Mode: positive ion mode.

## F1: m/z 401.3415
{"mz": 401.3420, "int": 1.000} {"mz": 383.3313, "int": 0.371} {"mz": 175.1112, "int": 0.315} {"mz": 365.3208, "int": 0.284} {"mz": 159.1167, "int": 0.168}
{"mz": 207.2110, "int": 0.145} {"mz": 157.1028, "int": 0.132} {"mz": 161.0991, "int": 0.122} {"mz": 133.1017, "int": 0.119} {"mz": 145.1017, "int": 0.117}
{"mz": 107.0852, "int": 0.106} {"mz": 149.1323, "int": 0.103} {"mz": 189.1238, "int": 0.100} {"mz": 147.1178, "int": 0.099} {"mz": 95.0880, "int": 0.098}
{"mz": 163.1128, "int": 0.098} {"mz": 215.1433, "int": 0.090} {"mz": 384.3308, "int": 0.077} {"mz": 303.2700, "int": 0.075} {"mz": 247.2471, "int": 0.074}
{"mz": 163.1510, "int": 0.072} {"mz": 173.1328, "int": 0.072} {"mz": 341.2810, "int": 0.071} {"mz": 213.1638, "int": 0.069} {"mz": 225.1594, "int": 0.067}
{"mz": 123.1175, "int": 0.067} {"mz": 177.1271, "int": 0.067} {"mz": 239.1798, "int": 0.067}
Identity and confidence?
Composition C27H45O2+; not identified further. Class: Steroids and steroid derivatives. (p = 1.00). Retention 8.0 min.
Fragment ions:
401.3420 = C27H45O2+ precursor
383.3313 = C27H43O+
365.3208 = C27H41+
215.1433 = C15H19O+
213.1638 = C16H21+
207.2110 = C15H27+
177.1271 = C12H17O+
175.1112 = C12H15O+
173.1328 = C13H17+
163.1128 = C11H15O+
159.1167 = C12H15+
149.1323 = C11H17+
147.1178 = C11H15+
145.1017 = C11H13+
133.1017 = C10H13+
123.1175 = C9H15+
107.0852 = C8H11+
Ranked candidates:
alfacalcidol, C=C1C(=CC=C2CCCC3(C)C2CCC3C(C)CCCC(C)C)CC(O)CC1O as [M+H]+, p=27%
7-Oxocholesterol, CC(C)CCCC(C)C1CCC2C3C(=O)C=C4CC(O)CCC4(C)C3CCC12C as [M+H]+, p=16%
7alpha,25-dihydroxycholesterol, CC(CCCC(C)(C)O)C1CCC2C3C(O)C=C4CC(O)CCC4(C)C3CCC12C as [M+H-H2O]+, p=7%
none of these, p=50%

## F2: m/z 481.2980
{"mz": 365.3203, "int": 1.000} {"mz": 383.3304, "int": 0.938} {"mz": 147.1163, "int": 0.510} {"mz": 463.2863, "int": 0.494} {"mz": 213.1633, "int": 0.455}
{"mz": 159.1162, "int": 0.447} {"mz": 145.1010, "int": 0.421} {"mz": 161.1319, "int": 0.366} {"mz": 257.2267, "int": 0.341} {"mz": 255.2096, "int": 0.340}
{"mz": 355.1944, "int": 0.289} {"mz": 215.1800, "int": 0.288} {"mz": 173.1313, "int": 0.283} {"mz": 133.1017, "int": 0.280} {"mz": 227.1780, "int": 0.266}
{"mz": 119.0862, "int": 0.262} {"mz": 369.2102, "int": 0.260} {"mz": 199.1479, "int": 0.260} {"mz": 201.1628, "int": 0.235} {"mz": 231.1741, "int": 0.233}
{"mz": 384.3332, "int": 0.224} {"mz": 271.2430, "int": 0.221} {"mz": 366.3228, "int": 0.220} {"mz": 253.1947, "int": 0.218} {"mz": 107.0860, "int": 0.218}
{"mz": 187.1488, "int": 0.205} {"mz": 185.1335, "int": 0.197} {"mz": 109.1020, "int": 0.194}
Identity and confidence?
Level 3: related to the [M+H-2H2O]+ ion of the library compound, CC(CCCC(C)(O)COS(=O)(=O)O)C1CCC2C3C(O)CC4CC(O)CCC4(C)C3CC(O)C12C, with -O (-15.9949 Da). Ion formula C27H45O5S+. The formula is firmer than the structure. Retention 5.2 min.
Fragment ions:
463.2863 = C27H43O4S+
383.3304 = C27H43O+
271.2430 = C20H31+
257.2267 = C19H29+
253.1947 = C19H25+
215.1800 = C16H23+
213.1633 = C16H21+
199.1479 = C15H19+
187.1488 = C14H19+
185.1335 = C14H17+
161.1319 = C12H17+
159.1162 = C12H15+
147.1163 = C11H15+
145.1010 = C11H13+
133.1017 = C10H13+
119.0862 = C9H11+
109.1020 = C8H13+
107.0860 = C8H11+

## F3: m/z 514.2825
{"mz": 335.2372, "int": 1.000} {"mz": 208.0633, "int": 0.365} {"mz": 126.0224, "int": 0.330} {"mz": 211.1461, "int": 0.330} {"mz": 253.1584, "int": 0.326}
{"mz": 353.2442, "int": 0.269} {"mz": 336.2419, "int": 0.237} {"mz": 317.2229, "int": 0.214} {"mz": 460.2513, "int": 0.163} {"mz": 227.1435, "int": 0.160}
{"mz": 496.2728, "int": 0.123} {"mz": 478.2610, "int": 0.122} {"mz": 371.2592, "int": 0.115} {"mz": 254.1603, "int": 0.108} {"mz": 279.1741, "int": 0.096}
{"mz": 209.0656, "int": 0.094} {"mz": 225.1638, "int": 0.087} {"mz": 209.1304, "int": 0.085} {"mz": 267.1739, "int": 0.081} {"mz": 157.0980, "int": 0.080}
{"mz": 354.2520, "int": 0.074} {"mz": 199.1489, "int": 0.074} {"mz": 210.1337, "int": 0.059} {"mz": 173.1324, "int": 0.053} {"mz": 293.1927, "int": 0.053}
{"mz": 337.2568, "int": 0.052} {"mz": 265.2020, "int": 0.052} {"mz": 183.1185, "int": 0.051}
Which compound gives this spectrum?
Likely formula C26H43NO7S ([M+H]+, ion C26H44NO7S+). Class: Steroids and steroid derivatives. (p = 0.94). Retention 4.0 min.
Fragment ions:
496.2728 = C26H42NO6S+
478.2610 = C26H40NO5S+
460.2513 = C26H38NO4S+
371.2592 = C24H35O3+
337.2568 = C21H37OS+
335.2372 = C24H31O+
293.1927 = C18H29OS+
279.1741 = C20H23O+
267.1739 = C19H23O+
265.2020 = C13H29O5+
253.1584 = C18H21O+
227.1435 = C16H19O+
225.1638 = C17H21+
210.1337 = C8H20NO5+
208.0633 = C7H14NO4S+
199.1489 = C15H19+
173.1324 = C13H17+
126.0224 = C2H8NO3S+
Ranked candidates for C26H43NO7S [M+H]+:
7-oxo-taurodeoxycholate, CC(CCC(=O)NCCS(=O)(=O)O)C1CCC2C3C(=O)CC4CC(O)CCC4(C)C3CC(O)C12C, p=49%
CC(CCC(=O)NCCS(=O)(=O)O)C1CCC23C4C(CC(O)C12C)C1(C)CCC(O)CC1CC43O, p=3%
none of these, p=48%

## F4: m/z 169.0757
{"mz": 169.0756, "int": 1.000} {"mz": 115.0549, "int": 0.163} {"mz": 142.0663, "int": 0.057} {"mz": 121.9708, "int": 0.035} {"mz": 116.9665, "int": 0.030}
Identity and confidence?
Likely formula C11H8N2 ([M+H]+, ion C11H9N2+). (p = 0.92). Retention 2.6 min.
Fragment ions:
169.0756 = C11H9N2+ precursor
115.0549 = C9H7+
Ranked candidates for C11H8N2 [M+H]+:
Norharman, c1ccc2c(c1)[nH]c1cnccc12, p=38%
Carboline, c1ccc2c(c1)[nH]c1ncccc12, p=21%
5-Carboline, c1ccc2c(c1)[nH]c1ccncc12, p=6%
none of these, p=35%

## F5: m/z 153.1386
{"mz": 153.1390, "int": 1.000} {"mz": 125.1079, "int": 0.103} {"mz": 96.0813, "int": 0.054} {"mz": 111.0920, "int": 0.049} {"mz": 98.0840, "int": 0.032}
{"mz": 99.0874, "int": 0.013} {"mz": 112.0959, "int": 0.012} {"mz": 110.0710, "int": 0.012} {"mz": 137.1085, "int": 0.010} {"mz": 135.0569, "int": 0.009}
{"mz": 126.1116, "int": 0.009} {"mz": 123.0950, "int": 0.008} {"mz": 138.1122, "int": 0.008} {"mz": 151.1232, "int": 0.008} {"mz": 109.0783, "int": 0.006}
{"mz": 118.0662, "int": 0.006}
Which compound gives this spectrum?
Composition C9H17N2+; not identified further. Class: Azepanes. (p = 1.00). Retention 12.2 min.
Fragment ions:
153.1390 = C9H17N2+ precursor
125.1079 = C7H13N2+
111.0920 = C6H11N2+
96.0813 = C6H10N+

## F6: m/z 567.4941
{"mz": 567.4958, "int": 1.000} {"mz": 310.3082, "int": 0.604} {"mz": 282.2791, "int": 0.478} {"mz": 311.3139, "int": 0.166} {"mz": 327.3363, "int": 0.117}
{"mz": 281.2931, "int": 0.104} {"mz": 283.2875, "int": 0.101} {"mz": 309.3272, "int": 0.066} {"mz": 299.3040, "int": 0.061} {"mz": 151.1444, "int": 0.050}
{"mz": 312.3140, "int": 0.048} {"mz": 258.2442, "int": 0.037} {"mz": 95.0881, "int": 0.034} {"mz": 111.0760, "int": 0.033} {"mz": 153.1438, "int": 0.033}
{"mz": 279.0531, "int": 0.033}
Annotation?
No confident match or formula. Retention 9.7 min.

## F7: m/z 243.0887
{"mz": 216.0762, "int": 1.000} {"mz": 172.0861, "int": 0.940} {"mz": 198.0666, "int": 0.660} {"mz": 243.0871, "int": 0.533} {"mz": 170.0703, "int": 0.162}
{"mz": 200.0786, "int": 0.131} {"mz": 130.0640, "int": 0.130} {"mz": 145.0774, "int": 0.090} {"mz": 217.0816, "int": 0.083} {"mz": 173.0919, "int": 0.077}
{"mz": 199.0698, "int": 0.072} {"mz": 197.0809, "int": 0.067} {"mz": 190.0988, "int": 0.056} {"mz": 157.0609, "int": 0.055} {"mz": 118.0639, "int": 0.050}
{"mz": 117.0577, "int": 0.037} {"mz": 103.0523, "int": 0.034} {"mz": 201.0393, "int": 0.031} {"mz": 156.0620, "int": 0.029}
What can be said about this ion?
lumichrome, C12H10N4O2, [M+H]+, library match (level 2). SMILES Cc1cc2nc3nc(O)nc(O)c3nc2cc1C. (Organoheterocyclic compounds / Pteridines and derivatives). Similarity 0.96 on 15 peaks. Retention 3.4 min.
Fragment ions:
243.0871 = C12H11N4O2+ precursor
216.0762 = C11H10N3O2+
198.0666 = C11H8N3O+
172.0861 = C10H10N3+

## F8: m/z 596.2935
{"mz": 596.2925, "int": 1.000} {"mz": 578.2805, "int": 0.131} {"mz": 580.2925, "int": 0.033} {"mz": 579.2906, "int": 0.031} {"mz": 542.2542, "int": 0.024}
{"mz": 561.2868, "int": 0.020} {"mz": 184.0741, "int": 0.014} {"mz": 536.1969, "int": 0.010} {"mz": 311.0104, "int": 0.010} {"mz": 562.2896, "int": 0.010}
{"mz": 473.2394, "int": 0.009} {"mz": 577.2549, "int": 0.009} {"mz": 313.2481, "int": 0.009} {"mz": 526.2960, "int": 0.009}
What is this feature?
C30H40FN7O3P+ fits the precursor and fragments; [M+H]+ of C30H39FN7O3P. Structure not assigned. Retention 4.8 min.

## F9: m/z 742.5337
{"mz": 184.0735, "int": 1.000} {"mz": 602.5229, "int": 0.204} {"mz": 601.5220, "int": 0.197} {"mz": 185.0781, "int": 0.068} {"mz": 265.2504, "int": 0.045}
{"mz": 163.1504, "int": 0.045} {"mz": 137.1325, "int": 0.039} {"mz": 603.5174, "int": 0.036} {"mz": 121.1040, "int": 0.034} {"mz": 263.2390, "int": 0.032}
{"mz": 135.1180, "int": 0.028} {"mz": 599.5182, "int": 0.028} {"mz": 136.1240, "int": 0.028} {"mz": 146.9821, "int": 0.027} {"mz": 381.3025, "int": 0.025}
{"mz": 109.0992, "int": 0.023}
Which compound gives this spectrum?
Composition C41H77NO8P+; not identified further. (p = 0.99). Retention 7.9 min.
Fragment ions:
601.5220 = C39H69O4+
184.0735 = C5H15NO4P+

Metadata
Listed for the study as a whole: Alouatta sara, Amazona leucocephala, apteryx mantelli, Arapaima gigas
Mass spectrometer: maXis
Order: passeriformes
Material: gall bladder
Method: positive ESI, C18, maXis qTOF
Extract: methanol (100%)
Project: BileAcid - AnimalExtracts 88 positive
